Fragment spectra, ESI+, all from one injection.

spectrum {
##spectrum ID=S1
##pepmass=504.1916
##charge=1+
add_peak(362.0970, 11.1) add_peak(333.0934, 10.7) add_peak(325.1117, 26.5)[C12H21O10+] add_peak(289.0906, 15.4) add_peak(281.0703, 5.2)
add_peak(272.0653, 4.7) add_peak(271.0811, 13.1)[C12H15O7+] add_peak(252.0674, 9.7) add_peak(223.0578, 5.9) add_peak(206.0452, 9.1)[C10H8NO4+]
add_peak(180.0861, 6.2)[C6H14NO5+] add_peak(163.0599, 31.4)[C6H11O5+] add_peak(145.0493, 100.0)[C6H9O4+] add_peak(127.0389, 41.7)[C6H7O3+] add_peak(97.0286, 10.4)[C5H5O2+]
add_peak(85.0289, 51.6)[C4H5O2+]
}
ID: Likely formula C18H30O15 ([M+NH4]+, ion C18H34NO15+). Confidence 0.93. It comes off at 1.9 min.

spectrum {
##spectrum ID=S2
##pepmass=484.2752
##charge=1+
add_peak(352.0916, 5.6) add_peak(312.7950, 4.2) add_peak(259.0807, 5.5)[C11H15O7+] add_peak(133.0496, 19.1)[C5H9O4+] add_peak(127.1118, 43.4)[C8H15O+]
add_peak(115.0391, 15.7)[C5H7O3+] add_peak(109.1013, 100.0)[C8H13+] add_peak(97.0288, 10.5)[C5H5O2+] add_peak(85.0287, 4.1)[C4H5O2+] add_peak(67.0549, 27.4)[C5H7+]
}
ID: Likely formula C21H38O11 ([M+NH4]+, ion C21H42NO11+). Confidence 0.97. It comes off at 3.8 min.

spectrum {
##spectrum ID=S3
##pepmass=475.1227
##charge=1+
add_peak(475.1229, 9.4)[C23H23O11+ precursor] add_peak(457.1131, 44.0)[C23H21O10+ (loss of H2O)] add_peak(439.1013, 20.9)[C23H19O9+ (loss of 2 H2O)] add_peak(421.0909, 23.8)[C23H17O8+ (loss of 3 H2O)] add_peak(409.0916, 5.8)[C22H17O8+ (loss of CH6O3)]
add_peak(403.0787, 5.3) add_peak(391.0803, 13.3)[C22H15O7+ (loss of CH8O4)] add_peak(379.0807, 31.1)[C21H15O7+ (loss of C2H8O4)] add_peak(367.0802, 8.8)[C20H15O7+] add_peak(355.0809, 79.2)[C19H15O7+]
add_peak(337.0703, 100.0)[C19H13O6+] add_peak(325.0703, 28.0)[C18H13O6+] add_peak(313.0695, 4.1)[C17H13O6+] add_peak(307.0599, 26.0)[C18H11O5+] add_peak(295.0582, 4.5)
add_peak(82.9254, 4.4)
}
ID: Likely formula C23H22O11 ([M+H]+, ion C23H23O11+). Confidence 0.97. It comes off at 3.8 min.

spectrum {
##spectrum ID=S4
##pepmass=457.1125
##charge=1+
add_peak(457.1122, 61.8)[C23H21O10+ precursor] add_peak(439.1035, 40.4)[C23H19O9+ (loss of H2O)] add_peak(421.0898, 31.9) add_peak(409.0929, 17.5)[C22H17O8+ (loss of CH4O2)] add_peak(403.0796, 29.7)[C23H15O7+ (loss of 3 H2O)]
add_peak(391.0817, 11.0)[C22H15O7+ (loss of CH6O3)] add_peak(379.0809, 95.1)[C21H15O7+ (loss of C2H6O3)] add_peak(365.1031, 11.5)[C21H17O6+ (loss of C2H4O4)] add_peak(351.0854, 9.5)[C20H15O6+] add_peak(337.0703, 32.2)[C19H13O6+]
add_peak(325.0701, 100.0)[C18H13O6+] add_peak(315.8120, 5.6) add_peak(307.0594, 15.6)[C18H11O5+] add_peak(302.8987, 6.5) add_peak(254.3035, 5.6)
add_peak(232.8969, 5.2) add_peak(75.0768, 4.3) add_peak(69.0057, 4.4)
}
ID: Composition C23H21O10+; not identified further. Possibly formed in the source. Confidence 1.00. It comes off at 3.8 min.

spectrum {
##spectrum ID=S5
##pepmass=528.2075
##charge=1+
add_peak(343.1170, 10.7) add_peak(334.8142, 9.8) add_peak(334.7796, 14.0) add_peak(334.7450, 8.2) add_peak(331.1175, 17.5)[C18H19O6+]
add_peak(325.1070, 10.7) add_peak(313.1071, 47.6) add_peak(207.0648, 24.5)[C11H11O4+] add_peak(189.0544, 36.7)[C11H9O3+] add_peak(163.0751, 100.0)[C10H11O2+]
add_peak(162.0674, 26.8)[C10H10O2+•] add_peak(150.0757, 24.5)[C5H12NO4+] add_peak(147.0452, 6.9) add_peak(137.0596, 18.1)[C8H9O2+] add_peak(133.0493, 8.8)[C5H9O4+]
add_peak(131.0492, 45.4)[C9H7O+] add_peak(115.0390, 6.7)[C5H7O3+] add_peak(87.0444, 7.2)[C4H7O2+]
}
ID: Composition C24H34NO12+; not identified further. Confidence 0.96. It comes off at 4.1 min.

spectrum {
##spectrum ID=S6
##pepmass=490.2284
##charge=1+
add_peak(225.1482, 5.4)[C13H21O3+] add_peak(207.1378, 19.2)[C13H19O2+] add_peak(189.1271, 100.0)[C13H17O+] add_peak(147.1167, 12.3)[C11H15+] add_peak(145.1008, 10.7)[C11H13+]
add_peak(123.1165, 9.4)[C9H15+] add_peak(85.0289, 5.2)[C4H5O2+]
}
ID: Likely formula C22H32O11 ([M+NH4]+, ion C22H36NO11+). Confidence 0.97. It comes off at 4.3 min.

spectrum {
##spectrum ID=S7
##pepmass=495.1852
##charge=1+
add_peak(495.1828, 100.0)[C22H32NaO11+ precursor] add_peak(477.1704, 5.7) add_peak(451.1931, 33.3)[C21H32NaO9+ (loss of CO2)] add_peak(433.1810, 4.9) add_peak(409.1831, 7.1)[C19H30NaO8+ (loss of C3H2O3)]
add_peak(334.8266, 2.1) add_peak(334.8067, 1.5) add_peak(334.7670, 5.0) add_peak(295.8538, 1.9) add_peak(289.0525, 10.0)[C9H14NaO9+]
add_peak(272.7792, 1.7) add_peak(247.1301, 6.4)[C13H20NaO3+] add_peak(229.1194, 1.7)[C13H18NaO2+] add_peak(82.9277, 2.2)
}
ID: Likely formula C22H32O11 ([M+Na]+, ion C22H32NaO11+). Confidence 0.96. It comes off at 4.3 min.

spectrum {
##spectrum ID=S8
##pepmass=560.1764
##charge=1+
add_peak(560.1765, 63.7)[C27H30NO12+ precursor] add_peak(542.1650, 66.9)[C27H28NO11+ (loss of H2O)] add_peak(524.1544, 11.1)[C27H26NO10+ (loss of 2 H2O)] add_peak(498.1745, 100.0)[C26H28NO9+ (loss of CH2O3)] add_peak(481.1499, 22.6)[C26H25O9+ (loss of CH5NO3)]
add_peak(480.1652, 49.2)[C26H26NO8+ (loss of CH4O4)] add_peak(463.1384, 16.0)[C26H23O8+ (loss of CH7NO4)] add_peak(462.1546, 36.0)[C26H24NO7+ (loss of CH6O5)] add_peak(444.1427, 28.0)[C26H22NO6+] add_peak(440.1331, 20.0)[C23H22NO8+]
add_peak(420.1431, 34.4)[C24H22NO6+] add_peak(403.1167, 22.6)[C24H19O6+] add_peak(396.1426, 14.1) add_peak(378.1327, 36.5)[C22H20NO5+] add_peak(366.1327, 15.9)[C21H20NO5+]
add_peak(361.1055, 32.9)[C22H17O5+] add_peak(360.1216, 13.3)[C22H18NO4+] add_peak(348.1227, 34.7)[C21H18NO4+]
}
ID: Ion formula probably C27H30NO12+. Confidence 0.82. It comes off at 4.4 min.

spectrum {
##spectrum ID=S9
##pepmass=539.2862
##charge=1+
add_peak(522.2588, 19.5)[C29H36N3O6+ (loss of NH3)] add_peak(468.2123, 100.0)[C25H30N3O6+ (loss of C4H9N)] add_peak(383.1958, 20.1)[C22H27N2O4+] add_peak(295.1650, 11.7)[C15H23N2O4+] add_peak(275.1387, 14.0)[C15H19N2O3+]
add_peak(259.1436, 21.4)[C15H19N2O2+] add_peak(245.1281, 38.9)[C14H17N2O2+] add_peak(243.1489, 14.7)[C15H19N2O+] add_peak(228.1015, 13.3)[C14H14NO2+] add_peak(219.1490, 17.1)[C13H19N2O+]
add_peak(218.1411, 20.6)[C13H18N2O+•] add_peak(182.0810, 11.4)[C9H12NO3+] add_peak(174.1272, 16.5)[C12H16N+] add_peak(164.0705, 13.7)[C9H10NO2+] add_peak(146.0598, 15.6)[C9H8NO+]
add_peak(120.0807, 11.7)[C8H10N+] add_peak(86.0968, 63.6)[C5H12N+] add_peak(72.0813, 30.7)[C4H10N+]
}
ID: Likely formula C29H38N4O6 ([M+H]+, ion C29H39N4O6+). Confidence 0.98. It comes off at 4.4 min.
Ranked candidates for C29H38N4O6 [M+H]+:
- CCC(C)C1NC(=O)C(NC(=O)C(N)C(C)C)C(c2ccccc2)Oc2ccc(cc2)CC(C(=O)O)NC1=O (in silico) 0.10
- CC(C)CC1NC(=O)C(NC(=O)C(N)C(C)C)C(c2ccccc2)Oc2ccc(cc2)CC(C(=O)O)NC1=O (in silico) 0.03
- none of these 0.87

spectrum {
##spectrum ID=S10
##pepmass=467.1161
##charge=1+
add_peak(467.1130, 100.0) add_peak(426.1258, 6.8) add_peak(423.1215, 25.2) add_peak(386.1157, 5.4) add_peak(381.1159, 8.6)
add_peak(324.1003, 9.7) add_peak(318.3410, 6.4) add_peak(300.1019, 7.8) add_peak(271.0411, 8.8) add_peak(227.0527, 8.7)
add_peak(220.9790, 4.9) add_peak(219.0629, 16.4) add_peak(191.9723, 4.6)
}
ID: Not annotated. It comes off at 4.8 min.

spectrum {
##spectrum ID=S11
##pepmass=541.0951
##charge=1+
add_peak(541.0938, 100.0)[C24H22NaO13+ precursor] add_peak(523.0826, 17.2)[C24H20NaO12+ (loss of H2O)] add_peak(497.1035, 32.2)[C23H22NaO11+ (loss of CO2)] add_peak(479.0938, 84.6)[C23H20NaO10+ (loss of CH2O3)] add_peak(461.0835, 10.3)[C23H18NaO9+ (loss of CH4O4)]
add_peak(455.0932, 24.6)[C21H20NaO10+ (loss of C3H2O3)] add_peak(442.2946, 4.6) add_peak(437.0858, 30.3) add_peak(419.0744, 8.6) add_peak(401.0612, 8.6)
add_peak(365.0636, 26.3)[C18H14NaO7+] add_peak(335.0535, 9.6)[C17H12NaO6+] add_peak(305.0419, 4.7)[C16H10NaO5+] add_peak(229.0307, 7.1) add_peak(199.0211, 6.1)[C6H8NaO6+]
add_peak(195.1473, 3.9) add_peak(119.1426, 4.1) add_peak(85.9854, 3.9)
}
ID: Likely formula C24H22O13 ([M+Na]+, ion C24H22NaO13+). Confidence 0.98. It comes off at 4.8 min.
Ranked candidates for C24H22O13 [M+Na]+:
- O=C(O)CC(=O)OCC1OC(c2c(O)cc3oc(-c4ccc(O)cc4)cc(=O)c3c2O)C(O)C(O)C1O (in silico) 0.07
- O=C(O)CC(=O)OCC1OC(c2c(O)cc(O)c3c(=O)cc(-c4ccc(O)cc4)oc23)C(O)C(O)C1O 0.05
- none of these 0.88

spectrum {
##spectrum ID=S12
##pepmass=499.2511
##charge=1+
add_peak(499.2533, 100.0)[C23H40NaO10+ precursor] add_peak(481.2048, 7.3) add_peak(466.0572, 3.7) add_peak(337.1976, 21.8)[C17H30NaO5+] add_peak(337.1616, 6.1)[C16H26NaO6+]
add_peak(334.8532, 6.3) add_peak(334.8186, 7.4) add_peak(275.1981, 37.2)[C16H28NaO2+] add_peak(203.0522, 13.3)[C6H12NaO6+] add_peak(82.9213, 3.7)
}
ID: Likely formula C23H40O10 ([M+Na]+, ion C23H40NaO10+). Confidence 0.96. It comes off at 4.8 min.

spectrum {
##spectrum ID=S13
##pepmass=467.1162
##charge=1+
add_peak(467.1152, 100.0)[C19H24NaO12+ precursor] add_peak(423.1253, 28.8)[C18H24NaO10+ (loss of CO2)] add_peak(381.1143, 10.4)[C16H22NaO9+ (loss of C3H2O3)] add_peak(271.0420, 22.8)[C9H12NaO8+] add_peak(227.0520, 9.0)[C8H12NaO6+]
add_peak(219.0987, 2.5)[C11H16NaO3+] add_peak(219.0626, 17.6)[C10H12NaO4+] add_peak(203.1063, 3.7)[C13H15O2+] add_peak(185.0419, 1.5)[C6H10NaO5+] add_peak(127.0389, 2.0)[C6H7O3+]
add_peak(85.0290, 2.2)[C4H5O2+]
}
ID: Likely formula C19H24O12 ([M+Na]+, ion C19H24NaO12+). Confidence 0.94. It comes off at 4.9 min.

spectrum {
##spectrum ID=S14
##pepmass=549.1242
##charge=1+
add_peak(549.1221, 14.2)[C25H25O14+ precursor] add_peak(531.1124, 29.5)[C25H23O13+ (loss of H2O)] add_peak(513.1017, 60.7)[C25H21O12+ (loss of 2 H2O)] add_peak(495.0912, 5.0)[C25H19O11+ (loss of 3 H2O)] add_peak(469.1128, 8.8)[C24H21O10+ (loss of CH4O4)]
add_peak(445.1143, 7.2)[C22H21O10+] add_peak(427.1013, 10.1)[C22H19O9+] add_peak(409.0908, 94.8)[C22H17O8+] add_peak(391.0809, 12.9)[C22H15O7+] add_peak(381.0970, 7.9)[C21H17O7+]
add_peak(367.0806, 66.2)[C20H15O7+] add_peak(353.1021, 13.4)[C20H17O6+] add_peak(343.0807, 100.0)[C18H15O7+] add_peak(325.0692, 6.3) add_peak(313.0699, 19.4)[C17H13O6+]
add_peak(301.0338, 7.3)[C15H9O7+]
}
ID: Likely formula C25H24O14 ([M+H]+, ion C25H25O14+). Class: Flavonoids. Confidence 1.00. It comes off at 4.9 min.
Ranked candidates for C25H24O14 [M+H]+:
- COc1cc(-c2cc(=O)c3c(O)c(C4OC(COC(=O)CC(=O)O)C(O)C(O)C4O)c(O)cc3o2)ccc1O (in silico) 0.16
- COc1ccc(-c2cc(=O)c3c(O)c(C4OC(COC(=O)CC(=O)O)C(O)C(O)C4O)c(O)cc3o2)cc1O (in silico) 0.03
- none of these 0.81

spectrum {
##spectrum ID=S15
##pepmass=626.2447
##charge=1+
add_peak(343.1523, 4.6) add_peak(331.1519, 7.9) add_peak(221.1170, 32.7)[C13H17O3+] add_peak(177.0908, 100.0)[C11H13O2+] add_peak(163.0752, 63.5)[C10H11O2+]
add_peak(137.0594, 12.9)[C8H9O2+]
}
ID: Likely formula C29H36O14 ([M+NH4]+, ion C29H40NO14+). Confidence 0.90. It comes off at 4.9 min.
Ranked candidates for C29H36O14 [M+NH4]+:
- COc1cc(C2Oc3c(OC)cc(CCCO)cc3C2COC2OC(COC(=O)CC(=O)O)C(O)C(O)C2O)ccc1O (in silico) 0.19
- none of these 0.81

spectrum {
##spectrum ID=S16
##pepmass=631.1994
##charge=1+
add_peak(631.1974, 100.0)[C29H36NaO14+ precursor] add_peak(587.2092, 80.4)[C28H36NaO12+ (loss of CO2)] add_peak(569.2001, 3.3)[C28H34NaO11+ (loss of CH2O3)] add_peak(545.2009, 16.7)[C26H34NaO11+ (loss of C3H2O3)] add_peak(527.1882, 3.3)[C26H32NaO10+]
add_peak(383.1457, 9.7)[C20H24NaO6+] add_peak(289.0528, 5.1)[C9H14NaO9+]
}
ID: Likely formula C29H36O14 ([M+Na]+, ion C29H36NaO14+). Confidence 0.98. It comes off at 5.0 min.

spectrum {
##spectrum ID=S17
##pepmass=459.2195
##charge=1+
add_peak(319.1171, 20.8) add_peak(301.1066, 33.1) add_peak(277.1066, 36.5) add_peak(253.1065, 23.2)[C13H17O5+] add_peak(235.0961, 18.0)[C13H15O4+]
add_peak(231.0654, 7.8)[C13H11O4+] add_peak(211.1688, 76.7)[C13H23O2+] add_peak(211.0961, 100.0)[C11H15O4+] add_peak(193.1585, 63.1)[C13H21O+] add_peak(175.1479, 33.3)[C13H19+]
add_peak(159.0286, 8.4)[C6H7O5+] add_peak(145.0493, 26.1)[C6H9O4+] add_peak(135.1167, 48.7)[C10H15+] add_peak(127.0389, 40.7)[C6H7O3+] add_peak(119.0856, 19.9)[C9H11+]
add_peak(109.1013, 26.1)[C8H13+] add_peak(105.0184, 9.3)[C3H5O4+] add_peak(85.0288, 45.1)[C4H5O2+]
}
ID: Likely formula C22H34O10 ([M+H]+, ion C22H35O10+). Confidence 0.95. It comes off at 5.1 min.
Ranked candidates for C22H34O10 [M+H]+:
- CC1=CC(=O)CC(C)(C)C1CCC(C)OC1OC(COC(=O)CC(=O)O)C(O)C(O)C1O 0.32
- none of these 0.68

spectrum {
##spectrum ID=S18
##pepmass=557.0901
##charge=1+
add_peak(557.0894, 100.0)[C24H22NaO14+ precursor] add_peak(513.0999, 24.0)[C23H22NaO12+ (loss of CO2)] add_peak(471.0887, 9.7)[C21H20NaO11+ (loss of C3H2O3)] add_peak(309.0364, 40.3)[C15H10NaO6+] add_peak(308.0285, 7.6)[C15H9NaO6+•]
add_peak(271.0420, 29.8)[C9H12NaO8+] add_peak(227.0521, 9.3)[C8H12NaO6+] add_peak(185.0417, 3.0)[C6H10NaO5+]
}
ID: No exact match. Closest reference: Quercetin 3-O-malonylglucoside, O=C(O)CC(=O)OCC1OC(Oc2c(-c3ccc(O)c(O)c3)oc3cc(O)cc(O)c3c2=O)C(O)C(O)C1O ([M+Na]+ 573.0851), shifted by -15.9949 (-O). 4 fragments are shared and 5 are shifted. Formula C24H22O14, [M+Na]+. The link is tentative. It comes off at 5.1 min.

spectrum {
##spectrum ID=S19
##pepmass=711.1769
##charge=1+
add_peak(301.0701, 100.0)[C16H13O6+] add_peak(231.0497, 4.5)[C9H11O7+] add_peak(145.0494, 7.4)[C6H9O4+] add_peak(127.0389, 14.5)[C6H7O3+] add_peak(109.0286, 4.2)[C6H5O2+]
add_peak(85.0288, 17.5)[C4H5O2+]
}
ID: Composition C31H35O19+; not identified further. Confidence 1.00. It comes off at 5.2 min.

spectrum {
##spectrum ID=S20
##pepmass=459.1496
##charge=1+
add_peak(231.0498, 6.5)[C9H11O7+] add_peak(211.0961, 100.0)[C11H15O4+] add_peak(159.0286, 8.4)[C6H7O5+] add_peak(147.0285, 4.9)[C5H7O5+] add_peak(145.0494, 19.1)[C6H9O4+]
add_peak(127.0390, 33.6)[C6H7O3+] add_peak(109.0285, 5.9)[C6H5O2+] add_peak(105.0185, 7.4)[C3H5O4+] add_peak(99.0443, 7.2)[C5H7O2+] add_peak(85.0288, 45.1)[C4H5O2+]
add_peak(69.0341, 4.6)[C4H5O+] add_peak(55.0186, 4.6)[C3H3O+]
}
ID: Composition C20H27O12+; not identified further. Confidence 1.00. It comes off at 5.2 min.

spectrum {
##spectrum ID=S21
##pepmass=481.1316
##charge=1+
add_peak(481.1322, 100.0)[C20H26NaO12+ precursor] add_peak(437.2119, 2.6) add_peak(437.1414, 31.6)[C19H26NaO10+ (loss of CO2)] add_peak(425.1044, 2.4)[C17H22NaO11+ (loss of C3H4O)] add_peak(395.1306, 7.4)[C17H24NaO9+ (loss of C3H2O3)]
add_peak(381.1154, 2.9)[C16H22NaO9+] add_peak(271.0419, 21.8)[C9H12NaO8+] add_peak(233.0782, 16.9)[C11H14NaO4+] add_peak(227.0522, 10.3)[C8H12NaO6+] add_peak(185.0417, 1.7)[C6H10NaO5+]
}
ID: Likely formula C20H26O12 ([M+Na]+, ion C20H26NaO12+). Confidence 0.97. It comes off at 5.3 min.

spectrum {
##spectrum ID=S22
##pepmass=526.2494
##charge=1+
add_peak(399.8397, 4.7) add_peak(345.0802, 27.8) add_peak(334.8611, 15.3) add_peak(334.8202, 8.0) add_peak(219.0507, 23.0)[C8H11O7+]
add_peak(201.0392, 94.6)[C8H9O6+] add_peak(179.8354, 4.3) add_peak(105.0186, 22.8)[C3H5O4+] add_peak(97.0287, 100.0)[C5H5O2+] add_peak(87.0078, 7.1)[C3H3O3+]
add_peak(85.0290, 6.9)[C4H5O2+] add_peak(69.0704, 4.6)[C5H9+]
}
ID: Likely formula C22H36O13 ([M+NH4]+, ion C22H40NO13+). Confidence 0.96. It comes off at 5.4 min.

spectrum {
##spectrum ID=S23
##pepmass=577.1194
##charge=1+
add_peak(334.8640, 13.1) add_peak(334.8244, 7.5) add_peak(291.0708, 10.8)[C11H15O9+] add_peak(287.0544, 79.8)[C15H11O6+] add_peak(273.0607, 8.6)[C11H13O8+]
add_peak(231.0495, 23.0)[C9H11O7+] add_peak(213.0386, 14.3)[C9H9O6+] add_peak(187.0603, 9.3)[C8H11O5+] add_peak(169.0499, 7.9)[C8H9O4+] add_peak(147.0286, 14.0)[C5H7O5+]
add_peak(145.0496, 7.0)[C6H9O4+] add_peak(129.0181, 6.1)[C5H5O4+] add_peak(127.0389, 100.0)[C6H7O3+] add_peak(109.0285, 26.6)[C6H5O2+] add_peak(97.0285, 8.4)[C5H5O2+]
add_peak(85.0289, 11.8)[C4H5O2+] add_peak(81.0340, 11.7)[C5H5O+] add_peak(69.0341, 53.1)[C4H5O+]
}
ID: Likely formula C26H24O15 ([M+H]+, ion C26H25O15+). Class: Flavonoids. Confidence 0.98. It comes off at 5.5 min.

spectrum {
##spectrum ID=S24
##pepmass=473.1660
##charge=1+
add_peak(231.0493, 6.1)[C9H11O7+] add_peak(225.1117, 100.0)[C12H17O4+] add_peak(165.0908, 5.7)[C10H13O2+] add_peak(159.0285, 9.2)[C6H7O5+] add_peak(147.0291, 4.8)[C5H7O5+]
add_peak(145.0493, 16.4)[C6H9O4+] add_peak(127.0389, 29.0)[C6H7O3+] add_peak(109.0285, 5.4)[C6H5O2+] add_peak(105.0183, 4.6)[C3H5O4+] add_peak(99.0444, 6.3)[C5H7O2+]
add_peak(85.0288, 37.0)[C4H5O2+]
}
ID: Composition C21H29O12+; not identified further. Class: Organooxygen compounds. Confidence 0.98. It comes off at 5.6 min.

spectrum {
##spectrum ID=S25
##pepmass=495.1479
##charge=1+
add_peak(495.1463, 100.0)[C21H28NaO12+ precursor] add_peak(451.1576, 35.5)[C20H28NaO10+ (loss of CO2)] add_peak(425.1049, 3.0)[C17H22NaO11+ (loss of C4H6O)] add_peak(409.1443, 6.5) add_peak(381.1167, 3.6)
add_peak(334.9839, 2.4) add_peak(334.8884, 5.7) add_peak(334.8482, 2.8) add_peak(305.0540, 1.8) add_peak(271.0421, 18.9)[C9H12NaO8+]
add_peak(247.0937, 14.0)[C12H16NaO4+] add_peak(227.0517, 6.9)[C8H12NaO6+] add_peak(224.7833, 1.9) add_peak(185.0411, 2.2)
}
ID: Likely formula C21H28O12 ([M+Na]+, ion C21H28NaO12+). Confidence 0.98. It comes off at 5.6 min.

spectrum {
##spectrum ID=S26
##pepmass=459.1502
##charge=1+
add_peak(334.9243, 5.3) add_peak(319.1183, 7.3)[C17H19O6+] add_peak(301.1059, 7.9)[C17H17O5+] add_peak(277.1067, 12.0)[C15H17O5+] add_peak(253.1068, 10.9)[C13H17O5+]
add_peak(235.0963, 13.5)[C13H15O4+] add_peak(211.0963, 100.0)[C11H15O4+] add_peak(159.0290, 7.6)[C6H7O5+] add_peak(145.0496, 6.4)[C6H9O4+] add_peak(127.0390, 13.9)[C6H7O3+]
add_peak(109.0288, 6.6)[C6H5O2+] add_peak(97.0288, 5.0)[C5H5O2+] add_peak(85.0289, 13.9)[C4H5O2+]
}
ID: Composition C20H27O12+; not identified further. Confidence 1.00. It comes off at 5.8 min.

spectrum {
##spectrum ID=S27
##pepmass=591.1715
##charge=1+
add_peak(423.2106, 5.2) add_peak(335.0421, 16.2) add_peak(313.2737, 5.3) add_peak(287.1125, 12.0)[C13H19O7+] add_peak(287.0547, 100.0)[C15H11O6+]
add_peak(287.0241, 7.4)[C7H11O12+] add_peak(215.0916, 15.8)[C10H15O5+] add_peak(161.0809, 7.8)[C7H13O4+] add_peak(147.0291, 5.7)[C5H7O5+] add_peak(145.0497, 10.2)[C6H9O4+]
add_peak(127.0390, 48.6)[C6H7O3+] add_peak(109.0287, 23.2)[C6H5O2+] add_peak(105.0185, 47.4)[C3H5O4+] add_peak(97.0286, 8.9)[C5H5O2+] add_peak(87.0082, 13.0)[C3H3O3+]
add_peak(85.0291, 17.4)[C4H5O2+] add_peak(81.0343, 5.8)[C5H5O+] add_peak(69.0340, 10.3)[C4H5O+]
}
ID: Likely formula C28H30O14 ([M+H]+, ion C28H31O14+). Confidence 0.96. It comes off at 6.5 min.
Ranked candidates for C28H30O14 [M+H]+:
- CCCCOC(=O)CC(=O)OCC1OC(Oc2c(-c3ccc(O)cc3)oc3cc(O)cc(O)c3c2=O)C(O)C(O)C1O (in silico) 0.15
- none of these 0.85

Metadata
Organism or sample type: Dryopteris
Acquired on: Orbitrap Fusion
Study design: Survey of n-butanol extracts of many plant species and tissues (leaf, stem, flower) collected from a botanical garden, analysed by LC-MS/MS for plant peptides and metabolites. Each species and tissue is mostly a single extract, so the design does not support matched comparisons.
Setting: botanical garden, adult live plants
Material: stem
Data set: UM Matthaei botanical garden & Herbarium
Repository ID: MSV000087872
